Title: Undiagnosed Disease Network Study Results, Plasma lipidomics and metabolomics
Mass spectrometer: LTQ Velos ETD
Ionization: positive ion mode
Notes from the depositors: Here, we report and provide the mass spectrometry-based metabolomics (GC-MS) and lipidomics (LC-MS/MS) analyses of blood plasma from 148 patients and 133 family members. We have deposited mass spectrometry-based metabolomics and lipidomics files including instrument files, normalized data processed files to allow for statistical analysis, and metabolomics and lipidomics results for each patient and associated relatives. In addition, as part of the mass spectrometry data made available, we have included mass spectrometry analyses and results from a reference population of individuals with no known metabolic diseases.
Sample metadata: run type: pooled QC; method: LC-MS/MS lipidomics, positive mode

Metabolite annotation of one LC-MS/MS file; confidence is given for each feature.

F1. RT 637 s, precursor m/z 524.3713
strong (>30%): 506.3389 507.4317
medium (5-30%): 184.0149 [C7H7NO3P+] 515.9626
Composition C26H55NO7P+; not identified further.

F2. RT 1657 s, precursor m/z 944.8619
strong (>30%): 926.8509 [C60H112NO5+ (loss of H2O)] 927.8563
medium (5-30%): 575.4160 616.6380 [C42H82NO+] 634.6400 640.5894 [C39H78NO5+] 661.5394 [C41H73O6+] 662.5490 673.4897 883.5228 884.8073 [C57H106NO5+ (loss of C3H8O)] 886.7458 897.7874 898.8624 [C59H112NO4+ (loss of CH2O2)] 912.9733 925.7512
weak (<5%): 264.2094 422.3385 577.4665 579.2460 601.4506 602.4997 604.7104 613.5784 614.5524 [C40H72NO3+] 615.7143 659.7589 660.7106 663.5503 688.6075 856.7643 857.6361 885.7587 894.9551 908.8683 909.6851
Composition C60H114NO6+; not identified further.

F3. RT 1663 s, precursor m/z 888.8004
strong (>30%): 589.5191 [C38H69O4+] 591.4965 [C37H67O5+] 601.5148 603.4832 [C37H65NO5+•] 871.6947
medium (5-30%): 575.4943 615.5163
weak (<5%): 617.5323 853.7290
Composition C56H106NO6+; not identified further. Likely class: Glycerolipids.

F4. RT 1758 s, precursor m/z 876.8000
strong (>30%): 577.5052 [C36H67NO4+•] 603.4841
medium (5-30%): 575.5205 579.5212 859.7573
weak (<5%): 859.0380
Composition C55H106NO6+; not identified further.
